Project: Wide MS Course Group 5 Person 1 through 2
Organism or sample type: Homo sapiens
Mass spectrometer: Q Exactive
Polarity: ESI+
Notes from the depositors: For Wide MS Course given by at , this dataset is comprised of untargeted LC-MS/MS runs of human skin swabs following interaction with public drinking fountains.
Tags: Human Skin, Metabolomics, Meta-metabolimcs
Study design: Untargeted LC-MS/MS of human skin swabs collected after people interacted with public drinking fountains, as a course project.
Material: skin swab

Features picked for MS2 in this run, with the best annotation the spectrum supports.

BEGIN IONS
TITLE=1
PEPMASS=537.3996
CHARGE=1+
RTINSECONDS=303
501.3782 999 C28H53O7+ (2 H2O lost)
83.0497 626 C5H7O+
383.3153 493
502.3817 390
101.0601 386 C5H9O2+
367.3205 260
384.3187 146
85.0653 140 C5H9O+
95.0860 133 C7H11+
237.1330 128 C10H21O6+
519.3893 109 C28H55O8+ (H2O lost)
81.0704 103 C6H9+
255.1435 87 C10H23O7+
99.0445 78 C5H7O2+
87.0446 74 C4H7O2+
97.1016 72 C7H13+
109.1015 71 C8H13+
368.3235 71
83.0861 70 C6H11+
103.0757 69 C5H11O2+
119.0704 61 C5H11O3+
121.1014 50 C9H13+
265.2524 50 C18H33O+
135.1169 48 C10H15+
93.0703 47 C7H9+
483.3677 46 C28H51O6+ (3 H2O lost)
520.3920 45
503.3847 41
335.2941 39
84.0530 38
137.0807 35
107.0859 34
115.0758 31
219.1225 30
111.1172 29
149.1324 29
END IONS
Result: Ion C28H57O9+, likely [M+H]+ of C28H56O9; structure open.
Candidates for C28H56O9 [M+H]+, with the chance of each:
CCCCCCC(O)CCCCCCCCCCC(=O)OCC(CO)(CO)COCC(CO)(CO)CO (in silico) 8%
CCCCCCCCCCCCCCCCC(O)C(=O)OCC(CO)(CO)COCC(CO)(CO)CO 6%
CC(C)CCCCCCCCCCCCCC(O)C(=O)OCC(CO)(CO)COCC(CO)(CO)CO 4%
not listed 82%

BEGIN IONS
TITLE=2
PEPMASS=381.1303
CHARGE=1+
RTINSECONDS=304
381.1307 999 C20H22NaO6+ precursor
89.0603 48 C4H9O2+
95.0861 38 C7H11+
81.0705 34 C6H9+
121.1014 31 C9H13+
109.1016 28 C8H13+
93.0704 27 C7H9+
107.0861 25 C8H11+
133.0862 25
125.0962 23
109.0651 20 C7H9O+
193.1227 19
99.0446 19 C5H7O2+
130.0498 18
83.0497 18 C5H7O+
151.1116 17 C10H15O+
99.0810 17 C6H11O+
365.2896 17
119.0871 16
83.0862 15 C6H11+
133.1028 15
111.0809 15 C7H11O+
123.0808 15
163.1140 14
145.1011 14 C11H13+
97.1017 14 C7H13+
149.0980 14
85.1017 13 C6H13+
135.1172 13 C10H15+
79.0556 13
97.0654 13 C6H9O+
147.1169 12 C11H15+
239.1526 12
135.0805 12 C9H11O+
209.1166 12
95.0506 11
END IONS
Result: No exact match. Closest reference: Gibberellin A4&A7, C=C1CC23CC1CCC2C12C=CC(O)C(C)(C(=O)O1)C2C3C(=O)O ([M+Na]+ 353.1359), shifted by +27.9949 (+CO). Ion C20H22NaO6+, neutral C20H22O6. Treat the relationship as a lead only.

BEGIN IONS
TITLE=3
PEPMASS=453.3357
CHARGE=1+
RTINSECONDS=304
453.3364 999 C30H45O3+ precursor
435.3264 274 C30H43O2+ (H2O lost)
107.0859 180 C8H11+
109.1016 167 C8H13+
95.0860 165 C7H11+
81.0705 147 C6H9+
142.1227 144
93.0704 141 C7H9+
119.0858 112 C9H11+
436.3297 110
121.1015 109 C9H13+
105.0702 95 C8H9+
133.1011 94 C10H13+
125.0964 86
135.1169 86 C10H15+
147.1169 85 C11H15+
111.0808 84 C7H11O+
145.1009 82 C11H13+
123.1170 80 C9H15+
83.0861 78 C6H11+
137.1325 77 C10H17+
95.0496 71 C6H7O+
140.0682 71
199.1720 68
123.0806 68
97.1016 67 C7H13+
354.2338 66
163.1117 65 C11H15O+
159.1167 62 C12H15+
109.0650 59 C7H9O+
135.0806 58 C9H11O+
97.0652 57 C6H9O+
149.0962 56 C10H13O+
157.1032 56
79.0549 54 C6H7+
173.0963 51 C12H13O+
END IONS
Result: Ion formula C30H45O3+; adduct and structure open.

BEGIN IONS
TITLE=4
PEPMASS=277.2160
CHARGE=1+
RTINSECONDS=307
93.0704 999 C7H9+ (C11H20O2 lost)
135.1168 819 C10H15+ (C8H14O2 lost)
107.0859 803 C8H11+ (C10H18O2 lost)
95.0860 800 C7H11+ (C11H18O2 lost)
121.1013 776 C9H13+ (C9H16O2 lost)
81.0705 704 C6H9+ (C12H20O2 lost)
79.0548 458 C6H7+ (C12H22O2 lost)
109.1015 449 C8H13+ (C10H16O2 lost)
149.0233 431
133.1012 405 C10H13+ (C8H16O2 lost)
149.1325 404 C11H17+ (C7H12O2 lost)
105.0703 386 C8H9+ (C10H20O2 lost)
119.0857 344 C9H11+ (C9H18O2 lost)
91.0548 316 C7H7+ (C11H22O2 lost)
147.1168 285 C11H15+ (C7H14O2 lost)
165.0569 271
151.1119 269
149.0960 213
109.0652 203 C7H9O+ (C11H20O lost)
99.0808 196 C6H11O+ (C12H18O lost)
161.1325 192 C12H17+ (C6H12O2 lost)
173.1324 189 C13H17+ (C5H12O2 lost)
159.1168 188 C12H15+ (C6H14O2 lost)
123.1185 188
123.0806 187
163.1117 180 C11H15O+ (C7H14O lost)
83.0862 178 C6H11+ (C12H18O2 lost)
125.0963 176
131.0857 173 C10H11+ (C8H18O2 lost)
145.1032 170
221.1171 170
202.1590 169
147.0439 167
97.0652 164 C6H9O+ (C12H20O lost)
95.0497 155
111.0809 145 C7H11O+ (C11H18O lost)
END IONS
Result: C18H30O3, [M+H-H2O]+: FA 18:3;O or an isomer (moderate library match). The places of the oxygens and of any double bond are not determined. (fatty acid)

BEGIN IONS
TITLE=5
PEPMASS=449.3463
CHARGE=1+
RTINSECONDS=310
339.2892 999 C21H39O3+ (C3H10O4 lost)
413.3260 678 C24H45O5+ (2 H2O lost)
265.2524 434
95.0860 419 C7H11+
75.0447 387 C3H7O2+
131.0705 322 C6H11O3+
81.0705 304 C6H9+
109.1015 281 C8H13+
340.2924 266
83.0861 252 C6H11+
414.3297 251
97.1016 249 C7H13+
121.1014 226 C9H13+
135.1169 219 C10H15+
89.0602 171
107.0859 159 C8H11+
93.0704 138 C7H9+
149.1326 134 C11H17+
247.2419 127
123.1170 114 C9H15+
371.2766 103
125.0962 99
266.2556 92
111.1171 91 C8H15+
133.0859 87
111.0808 81 C7H11O+
97.0653 78 C6H9O+
85.1018 76 C6H13+
83.0497 71 C5H7O+
87.0446 69 C4H7O2+
133.1030 69
85.0654 68 C5H9O+
119.0872 68
127.1118 67 C8H15O+
135.0806 66 C9H11O+
123.0807 66
END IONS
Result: Ion C24H49O7+, likely [M+H]+ of C24H48O7; structure open.

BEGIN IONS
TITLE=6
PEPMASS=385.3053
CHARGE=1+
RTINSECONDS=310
112.0760 999 C6H10NO+
175.1077 688 C7H15N2O3+
115.0868 158 C5H11N2O+
129.1023 115 C6H13N2O+
95.0860 78 C7H11+
113.0791 72
81.0704 67 C6H9+
325.2848 57 C19H37N2O2+ (C2H4O2 lost)
176.1116 55
116.0709 55 C5H10NO2+
84.0813 51
93.0703 49 C7H9+
89.0602 44
367.2961 43 C21H39N2O3+ (H2O lost)
385.3058 43 C21H41N2O4+ precursor
109.1015 43 C8H13+
97.1016 42 C7H13+
125.0962 42
157.0973 38 C7H13N2O2+
254.2475 37
107.0859 36 C8H11+
121.1012 33 C9H13+
151.0964 30
159.0761 30
83.0861 25 C6H11+
135.1168 25 C10H15+
111.0808 24
99.0807 23 C6H11O+
133.1017 23 C10H13+
97.0652 22 C6H9O+
119.0858 22 C9H11+
95.0496 20 C6H7O+
END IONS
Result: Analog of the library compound (CCCCCCCCCCCCCCCC(=O)NCCCC(NC(C)=O)C(=O)O); mass difference -28.0313, -C2H4. Ion C21H41N2O4+, neutral C21H40N2O4. Reads as C2H4 fewer (chain two carbons shorter). Treat the relationship as a lead only.

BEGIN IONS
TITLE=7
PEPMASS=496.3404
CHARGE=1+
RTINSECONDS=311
184.0733 999 C5H15NO4P+
104.1074 718 C5H14NO+
496.3398 189 C24H51NO7P+ precursor
86.0969 150 C5H12N+
185.0769 68
478.3291 66 C24H49NO6P+ (H2O lost)
124.9999 64 C2H6O4P+
95.0860 48 C7H11+
93.0704 44 C7H9+
105.1106 42
107.0859 41 C8H11+
99.0444 40
81.0705 37
109.1014 32
125.0960 30
121.1013 28
89.0602 27
135.0805 24
149.0961 23
133.1012 23
479.3375 23
123.0803 22
119.0857 22
111.0806 22
313.2733 21
95.0496 21
109.0651 20
145.1010 20
END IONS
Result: [M+H]+ of LPC 16:0, C24H50NO7P (rule-based lipid annotation). Branching and the place of the chain on the backbone are not determined.

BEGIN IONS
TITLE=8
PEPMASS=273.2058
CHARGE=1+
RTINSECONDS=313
163.1480 999 C12H19+ (C3H10O4 lost)
273.2057 936 C15H29O4+ precursor
95.0859 559 C7H11+ (C8H18O4 lost)
181.1585 553 C12H21O+ (C3H8O3 lost)
81.0704 493 C6H9+ (C9H20O4 lost)
173.1324 481 C13H17+ (C2H12O4 lost)
107.0858 428 C8H11+ (C7H18O4 lost)
83.0861 399 C6H11+ (C9H18O4 lost)
97.1016 335 C7H13+ (C8H16O4 lost)
121.1013 297 C9H13+ (C6H16O4 lost)
109.1015 294 C8H13+ (C7H16O4 lost)
257.2107 242
90.0555 211
245.1741 183 C13H25O4+ (C2H4 lost)
93.0703 179 C7H9+ (C8H20O4 lost)
164.1515 176
227.2001 167 C14H27O2+ (CH2O2 lost)
97.0652 158 C6H9O+ (C9H20O3 lost)
131.0855 138 C10H11+ (C5H18O4 lost)
85.1017 138 C6H13+ (C9H16O4 lost)
191.1428 134 C13H19O+ (C2H10O3 lost)
111.0807 131 C7H11O+ (C8H18O3 lost)
183.1744 127 C12H23O+ (C3H6O3 lost)
125.0961 123
123.1169 120 C9H15+ (C6H14O4 lost)
149.1325 104 C11H17+ (C4H12O4 lost)
209.1535 104 C13H21O2+ (C2H8O2 lost)
135.1167 102 C10H15+ (C5H14O4 lost)
227.1643 95 C13H23O3+ (C2H6O lost)
182.1617 87
174.1358 80
147.1168 75 C11H15+ (C4H14O4 lost)
79.0548 75 C6H7+ (C9H22O4 lost)
85.0653 75 C5H9O+ (C10H20O3 lost)
133.1014 64 C10H13+ (C5H16O4 lost)
119.0855 63 C9H11+ (C6H18O4 lost)
END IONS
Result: Ion C15H29O4+, likely [M+H]+ of C15H28O4; structure open. Class: Fatty Acyls.
Candidates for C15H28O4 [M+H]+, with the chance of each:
13-ethoxy-13-oxotridecanoic acid, CCOC(=O)CCCCCCCCCCCC(=O)O 48%
not listed 52%

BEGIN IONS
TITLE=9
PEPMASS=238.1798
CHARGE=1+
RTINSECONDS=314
238.1800 999 C14H24NO2+ precursor
192.1747 551 C13H22N+ (CH2O2 lost)
193.1781 90
122.0966 79 C8H12N+ (C6H12O2 lost)
95.0860 72 C7H11+ (C7H13NO2 lost)
81.0705 62 C6H9+ (C8H15NO2 lost)
136.1120 58 C9H14N+ (C5H10O2 lost)
168.1019 48 C9H14NO2+ (C5H10 lost)
109.1015 42 C8H13+ (C6H11NO2 lost)
211.2054 39
83.0861 38 C6H11+ (C8H13NO2 lost)
138.1277 32 C9H16N+ (C5H8O2 lost)
121.1014 29 C9H13+ (C5H11NO2 lost)
163.0751 29
97.1016 27 C7H13+ (C7H11NO2 lost)
123.1169 26 C9H15+ (C5H9NO2 lost)
135.1168 25 C10H15+ (C4H9NO2 lost)
105.0339 25 C7H5O+ (C7H19NO lost)
150.1274 23 C10H16N+ (C4H8O2 lost)
219.2109 22
107.0858 19
221.1897 19
203.1794 18
93.0703 18
97.0651 16
111.1171 15
137.1323 15
80.0500 14
149.1324 12
133.1012 12
147.1165 12
94.0657 11
END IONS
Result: Ion C14H24NO2+, likely [M+H]+ of C14H23NO2; structure open.

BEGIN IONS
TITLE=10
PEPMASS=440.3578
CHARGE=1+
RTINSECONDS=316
89.0602 999 C4H9O2+
133.0860 532 C6H13O3+
85.1017 245 C6H13+
423.3315 214 C22H47O7+ (NH3 lost)
177.1122 162 C8H17O4+
283.1749 137 C12H27O7+ (C10H23N lost)
229.2162 96 C14H29O2+
95.0860 67 C7H11+
424.3358 62
90.0635 52
81.0705 50 C6H9+
107.0857 48 C8H11+
83.0861 47 C6H11+
93.0704 47 C7H9+
109.1014 44 C8H13+
273.2424 40
134.0895 40
185.1904 39
121.0649 39
87.0447 38
121.1011 37
125.0963 35
141.1635 35
95.0497 34
97.1017 33
119.0858 32
284.1793 30
107.0708 28
97.0653 27
117.0914 27
111.0808 27
99.1173 25
147.1167 25
123.1172 25
105.0702 25
159.1169 24
END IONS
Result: Ion C22H50NO7+, likely [M+NH4]+ of C22H46O7; structure open. Class: Organooxygen compounds.
Candidates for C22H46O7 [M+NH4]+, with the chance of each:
CCCCCCCCCCOCCOCCOCCOCCOCCOCCO 45%
CC(C)CCCCCCCOCCOCCOCCOCCOCCOCCO 6%
not listed 49%

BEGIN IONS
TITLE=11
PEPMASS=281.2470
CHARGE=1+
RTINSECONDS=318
97.1015 999 C7H13+ (C11H20O2 lost)
83.0860 928 C6H11+ (C12H22O2 lost)
245.2261 738 C18H29+ (2 H2O lost)
95.0859 647 C7H11+ (C11H22O2 lost)
81.0704 599 C6H9+
263.2365 516 C18H31O+ (H2O lost)
111.1170 503 C8H15+ (C10H18O2 lost)
109.1014 478 C8H13+ (C10H20O2 lost)
133.1012 409 C10H13+ (C8H20O2 lost)
147.1167 368 C11H15+ (C7H18O2 lost)
161.1323 335
121.1013 310 C9H13+ (C9H20O2 lost)
119.0857 303 C9H11+ (C9H22O2 lost)
107.0858 272 C8H11+ (C10H22O2 lost)
123.1169 262 C9H15+ (C9H18O2 lost)
135.1168 260 C10H15+ (C8H18O2 lost)
149.1324 259 C11H17+ (C7H16O2 lost)
175.1480 240
93.0703 225 C7H9+ (C11H24O2 lost)
105.0702 209 C8H9+ (C10H24O2 lost)
163.1480 190 C12H19+ (C6H14O2 lost)
165.1273 190 C11H17O+ (C7H16O lost)
246.2294 190
189.1636 176
151.1116 170 C10H15O+ (C8H18O lost)
125.1325 159 C9H17+ (C9H16O2 lost)
179.1429 156 C12H19O+ (C6H14O lost)
137.0961 147 C9H13O+ (C9H20O lost)
221.2260 145 C16H29+ (C2H4O2 lost)
264.2400 137
97.0652 130 C6H9O+ (C12H24O lost)
91.0546 130 C7H7+ (C11H26O2 lost)
193.1585 123 C13H21O+ (C5H12O lost)
137.1323 112 C10H17+ (C8H16O2 lost)
179.1790 91 C13H23+ (C5H10O2 lost)
125.0962 86
END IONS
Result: Ion formula C18H33O2+; adduct and structure open. Class: Fatty Acyls.

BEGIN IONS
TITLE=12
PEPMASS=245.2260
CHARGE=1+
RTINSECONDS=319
245.2263 999 C18H29+ precursor
133.1012 269 C10H13+ (C8H16 lost)
161.1324 239 C12H17+ (C6H12 lost)
147.1168 239 C11H15+ (C7H14 lost)
119.0857 194 C9H11+ (C9H18 lost)
95.0860 192 C7H11+ (C11H18 lost)
175.1480 190 C13H19+ (C5H10 lost)
121.1013 189 C9H13+ (C9H16 lost)
149.1325 145 C11H17+ (C7H12 lost)
81.0705 144 C6H9+ (C12H20 lost)
163.1481 142 C12H19+ (C6H10 lost)
105.0702 142 C8H9+ (C10H20 lost)
135.1168 127 C10H15+ (C8H14 lost)
107.0859 123 C8H11+ (C10H18 lost)
189.1637 122 C14H21+ (C4H8 lost)
93.0703 119 C7H9+ (C11H20 lost)
91.0547 112 C7H7+ (C11H22 lost)
109.1015 112 C8H13+ (C10H16 lost)
123.1170 61 C9H15+ (C9H14 lost)
79.0548 61 C6H7+ (C12H22 lost)
203.1793 58 C15H23+ (C3H6 lost)
124.0870 53
134.1046 38
137.1325 37 C10H17+ (C8H12 lost)
162.1358 36
148.1205 31
83.0860 29 C6H11+ (C12H18 lost)
176.1516 28
217.1951 28 C16H25+ (C2H4 lost)
151.1482 24 C11H19+ (C7H10 lost)
177.1643 24 C13H21+ (C5H8 lost)
190.1672 23
164.1515 22
97.1016 22 C7H13+ (C11H16 lost)
150.1358 22
120.0891 20
END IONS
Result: Ion formula C18H29+; adduct and structure open. Possibly an in-source product of 11.

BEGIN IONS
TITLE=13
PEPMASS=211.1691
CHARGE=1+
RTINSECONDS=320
175.1480 999 C13H19+ (2 H2O lost)
193.1586 610 C13H21O+ (H2O lost)
95.0859 588 C7H11+ (C6H12O2 lost)
109.1014 416 C8H13+ (C5H10O2 lost)
133.1012 351 C10H13+ (C3H10O2 lost)
97.1016 331 C7H13+ (C6H10O2 lost)
83.0861 315 C6H11+ (C7H12O2 lost)
81.0704 286 C6H9+ (C7H14O2 lost)
119.0857 274
151.1480 250 C11H19+ (C2H4O2 lost)
135.1168 198 C10H15+ (C3H8O2 lost)
149.1324 198 C11H17+ (C2H6O2 lost)
176.1514 171
93.0703 169 C7H9+ (C6H14O2 lost)
147.1167 163 C11H15+ (C2H8O2 lost)
107.0858 155 C8H11+ (C5H12O2 lost)
137.0960 141 C9H13O+ (C4H10O lost)
121.1013 130 C9H13+ (C4H10O2 lost)
105.0702 121 C8H9+ (C5H14O2 lost)
97.0652 112 C6H9O+ (C7H14O lost)
194.1619 106
123.0805 89
111.0807 86 C7H11O+ (C6H12O lost)
111.1171 76 C8H15+ (C5H8O2 lost)
91.0546 71 C7H7+ (C6H16O2 lost)
79.0548 57 C6H7+ (C7H16O2 lost)
85.0653 57 C5H9O+ (C8H14O lost)
153.1273 55 C10H17O+ (C3H6O lost)
96.0892 51
211.1689 51 C13H23O2+ precursor
83.0497 49 C5H7O+ (C8H16O lost)
134.1045 47
115.0755 46 C6H11O2+ (C7H12 lost)
151.1118 45 C10H15O+ (C3H8O lost)
110.1048 45
109.0651 38 C7H9O+ (C6H14O lost)
END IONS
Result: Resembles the [M+H-H2O]+ spectrum of 3-hydroxylauric acid (CCCCCCCCCC(O)CC(=O)O, m/z 199.1693); the precursor differs by +C. That gives C13H23O2+. The scaffold is a hypothesis.

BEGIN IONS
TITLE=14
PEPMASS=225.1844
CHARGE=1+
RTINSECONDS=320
189.1637 999 C14H21+ (2 H2O lost)
207.1742 622 C14H23O+ (H2O lost)
109.1015 560 C8H13+ (C6H12O2 lost)
97.1016 547 C7H13+ (C7H12O2 lost)
95.0860 504 C7H11+ (C7H14O2 lost)
133.1012 435
83.0861 412 C6H11+ (C8H14O2 lost)
81.0705 363 C6H9+ (C8H16O2 lost)
123.1170 279 C9H15+ (C5H10O2 lost)
107.0859 267 C8H11+ (C6H14O2 lost)
147.1168 264 C11H15+ (C3H10O2 lost)
149.1325 263 C11H17+ (C3H8O2 lost)
165.1638 247 C12H21+ (C2H4O2 lost)
119.0857 238 C9H11+ (C5H14O2 lost)
111.1171 204 C8H15+ (C6H10O2 lost)
151.1117 191 C10H15O+ (C4H10O lost)
190.1671 188
93.0703 188 C7H9+ (C7H16O2 lost)
163.1480 169 C12H19+ (C2H6O2 lost)
121.1013 167 C9H13+ (C5H12O2 lost)
137.0961 146 C9H13O+ (C5H12O lost)
105.0703 137 C8H9+ (C6H16O2 lost)
125.0962 136
167.1431 129
208.1777 113
111.0807 110 C7H11O+ (C7H14O lost)
123.0806 106
97.0652 103 C6H9O+ (C8H16O lost)
161.1325 100 C12H17+ (C2H8O2 lost)
91.0547 100 C7H7+ (C7H18O2 lost)
135.1169 93 C10H15+ (C4H10O2 lost)
225.1846 88 C14H25O2+ precursor
85.0653 76 C5H9O+ (C9H16O lost)
79.0548 69 C6H7+ (C8H18O2 lost)
165.1273 56 C11H17O+ (C3H8O lost)
83.0497 55 C5H7O+ (C9H18O lost)
END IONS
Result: Level 3: related to the [M+H-H2O]+ ion of 12-Hydroxy lauric acid, O=C(O)CCCCCCCCCCCO, with +C2H2 (+26.0157 Da). That gives C14H25O2+. Reads as C2H2 more (two carbons and a double bond). The link is tentative.

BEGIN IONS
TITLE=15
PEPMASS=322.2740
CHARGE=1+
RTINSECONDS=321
263.2366 999 C18H31O+ (C2H5NO lost)
97.1015 984 C7H13+
245.2261 897 C18H29+ (C2H7NO2 lost)
83.0861 771 C6H11+
111.1170 558 C8H15+
95.0859 538 C7H11+
81.0704 468 C6H9+
109.1014 392 C8H13+
133.1011 340 C10H13+ (C10H23NO2 lost)
147.1167 312 C11H15+ (C9H21NO2 lost)
161.1323 284 C12H17+ (C8H19NO2 lost)
121.1013 264 C9H13+
264.2399 257
281.2471 250 C18H33O2+ (C2H3N lost)
149.1324 242 C11H17+ (C9H19NO2 lost)
135.1168 239 C10H15+ (C10H21NO2 lost)
175.1480 230 C13H19+ (C7H17NO2 lost)
125.1325 228 C9H17+ (C11H19NO2 lost)
123.1169 226 C9H15+ (C11H21NO2 lost)
119.0857 221 C9H11+
246.2294 210
107.0858 209 C8H11+
165.1272 202 C11H17O+ (C9H19NO lost)
179.1429 187 C12H19O+ (C8H17NO lost)
93.0703 184 C7H9+
151.1116 184 C10H15O+ (C10H21NO lost)
163.1479 181 C12H19+ (C8H17NO2 lost)
189.1636 171 C14H21+ (C6H15NO2 lost)
221.2261 166 C16H29+ (C4H7NO2 lost)
105.0701 152 C8H9+
193.1586 145 C13H21O+ (C7H15NO lost)
322.2741 128 C20H36NO2+ precursor
137.0960 115 C9H13O+ (C11H23NO lost)
137.1323 107 C10H17+ (C10H19NO2 lost)
167.1429 100 C11H19O+ (C9H17NO lost)
179.1790 99 C13H23+ (C7H13NO2 lost)
END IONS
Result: Ion formula C20H36NO2+; adduct and structure open.

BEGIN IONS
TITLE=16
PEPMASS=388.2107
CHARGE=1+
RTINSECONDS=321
163.0753 999 C10H11O2+
105.0339 294 C7H5O+
95.0860 147 C7H11+
217.1466 133 C14H19NO+•
81.0705 126 C6H9+
263.2371 115
109.1015 112 C8H13+
164.0787 107
83.0861 102 C6H11+
107.0871 99
97.1017 96 C7H13+
121.1014 93 C9H13+
125.0964 85
227.2007 80
269.2474 77
93.0714 74
225.0430 62
111.0809 58 C7H11O+
223.0636 56
135.1169 56 C10H15+
245.2305 52
161.1345 52
147.1188 49
89.0604 49
135.0822 49
109.0653 48 C7H9O+
123.1186 45
111.1171 45 C8H15+
97.0664 45
132.1036 45
105.0703 44 C8H9+
191.1095 44
133.1029 44
119.0860 43 C9H11+
149.1344 42
99.0819 40
END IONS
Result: Ion formula C22H30NO5+; adduct and structure open.

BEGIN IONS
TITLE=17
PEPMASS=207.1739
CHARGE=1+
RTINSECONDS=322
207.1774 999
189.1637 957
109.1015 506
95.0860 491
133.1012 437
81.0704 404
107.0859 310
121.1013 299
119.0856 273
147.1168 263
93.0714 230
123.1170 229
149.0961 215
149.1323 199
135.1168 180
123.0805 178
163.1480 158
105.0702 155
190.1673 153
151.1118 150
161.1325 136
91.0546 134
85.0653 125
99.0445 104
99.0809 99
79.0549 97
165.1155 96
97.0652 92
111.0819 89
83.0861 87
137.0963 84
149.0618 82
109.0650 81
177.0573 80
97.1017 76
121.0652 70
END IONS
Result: Not annotated.

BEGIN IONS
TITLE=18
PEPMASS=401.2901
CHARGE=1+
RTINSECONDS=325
283.2628 999 C18H35O2+ (C4H6O4 lost)
201.1483 398 C11H21O3+
127.1118 193 C8H15O+
284.2661 103
85.0289 88 C4H5O2+
109.1014 78 C8H13+
202.1517 56
145.1222 50 C8H17O2+
89.0602 36
401.2872 33 C22H41O6+ precursor
187.0236 23
END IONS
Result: Ion formula C22H41O6+; adduct and structure open.
